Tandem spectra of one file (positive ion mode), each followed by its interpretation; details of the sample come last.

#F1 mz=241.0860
(77.040 3) (79.054 4) (107.049 100) [C7H7O+] (108.053 4) (131.051 7) (145.077 5) (170.065 5) (172.087 18) (198.067 14) [C13H10O2+•] (216.075 7)
-> Ion formula C15H13O3+; adduct and structure open. Retention 217 s.
Candidates for C15H12O3 [M+H]+, with the chance of each: Phenoxodiol, Oc1ccc(C2=Cc3ccc(O)cc3OC2)cc1, p=0.11; not listed, p=0.89

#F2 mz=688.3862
(86.097 14) [C5H12N+] (187.145 20) [C9H19N2O2+] (215.139 21) [C10H19N2O3+] (230.078 100) (231.081 14) (343.162 62) [C14H23N4O6+] (426.198 64) (444.211 40) [C20H32N2O9+•] (445.210 18) (539.282 18) [C24H39N6O8+]
-> C30H54N7O11+; most likely C30H53N7O11 as [M+H]+. No structure assigned. Retention 226 s.

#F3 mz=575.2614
(70.066 8) [C4H8N+] (132.080 7) (159.093 5) (187.086 6) (188.070 7) [C11H10NO2+] (205.097 15) [C11H13N2O2+] (246.125 15) [C15H18O3+•] (274.120 8) (302.150 100) [C16H20N3O3+] (303.154 20)
-> C30H35N6O6+; most likely C30H34N6O6 as [M+H]+. No structure assigned. Class: Polypeptides. Retention 237 s.
Candidates for C30H34N6O6 [M+H]+, with the chance of each: NC(CO)C(=O)NC(Cc1c[nH]c2ccccc12)C(=O)N1CCCC1C(=O)NC(Cc1c[nH]c2ccccc12)C(=O)O (in silico), p=0.18; NC(Cc1c[nH]c2ccccc12)C(=O)NC(CO)C(=O)N1CCCC1C(=O)NC(Cc1c[nH]c2ccccc12)C(=O)O (in silico), p=0.05; not listed, p=0.77

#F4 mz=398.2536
(85.028 43) [C4H5O2+] (91.054 32) [C7H7+] (95.085 26) [C7H11+] (119.085 52) [C9H11+] (133.101 44) [C10H13+] (135.116 41) [C10H15+] (144.103 39) [C7H14NO2+] (161.132 100) [C12H17+] (179.144 20) [C12H19O+] (232.118 90) [C10H18NO5+]
-> CAR 14:3;O2, C21H35NO6, [M+H]+; acylcarnitine by its class-specific fragments. Only the carbons, unsaturation and extra oxygens of the chain are known. Retention 239 s.

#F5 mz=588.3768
(120.081 3) (215.139 11) [C10H19N2O3+] (233.165 3) (261.168 3) (341.148 8) (343.166 100) [C19H23N2O4+] (344.167 15) (464.227 3) (466.233 7) (467.243 5)
-> C31H50N5O6+; most likely C31H49N5O6 as [M+H]+. No structure assigned. Retention 257 s.
Candidates for C31H49N5O6 [M+H]+, with the chance of each: CCC(C)C(NC(=O)C(N)Cc1ccccc1)C(=O)NC(C(=O)N1CCCC1C(=O)NC(C(=O)O)C(C)C)C(C)CC (in silico), p=0.07; CC(C)CC(NC(=O)C(N)Cc1ccccc1)C(=O)NC(CC(C)C)C(=O)N1CCCC1C(=O)NC(C(=O)O)C(C)C (in silico), p=0.05; not listed, p=0.88

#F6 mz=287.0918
(109.065 49) [C7H9O+] (121.065 80) [C8H9O+] (123.045 77) [C7H7O2+] (137.060 95) [C8H9O2+] (151.040 78) [C8H7O3+] (153.018 46) [C7H5O4+] (179.034 100) [C9H7O4+] (239.072 35) (241.085 76) (269.082 40) [C16H13O4+ (H2O lost)]
-> C16H15O5+; most likely C16H14O5 as [M+H]+. No structure assigned. Retention 314 s.
Candidates for C16H14O5 [M+H]+, with the chance of each: 2,3-dihydrobiochanin A, COc1ccc(C2COc3cc(O)cc(O)c3C2=O)cc1, p=0.47; not listed, p=0.53

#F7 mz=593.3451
(219.066 10) [C12H11O4+] (310.315 2) (345.240 3) [C20H34NaO3+] (357.228 2) (397.271 58) [C24H38NaO3+] (398.274 17) (399.276 3) (593.345 100) [C34H50NaO7+ precursor]
-> C34H50NaO7+; most likely C34H50O7 as [M+Na]+. No structure assigned. Retention 436 s.

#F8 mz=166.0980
(83.061 21) [C4H7N2+ (C4H5NO lost)] (106.066 5) [C7H8N+ (CH4N2O lost)] (107.061 8) (121.085 6) (122.083 7) (124.087 100) [C6H10N3+ (C2H2O lost)] (125.086 10) (148.087 10) [C8H10N3+ (H2O lost)] (149.123 4)
-> C8H12N3O+; most likely C8H11N3O as [M+H]+. No structure assigned. Retention 728 s.

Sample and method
Species: Acinonyx jubatus
MS platform: maXis
Method: C18 UHPLC, maXis Q-TOF, positive mode
Material: feces
Extract: 50% methanol
Treatment: beef-only diet
Title: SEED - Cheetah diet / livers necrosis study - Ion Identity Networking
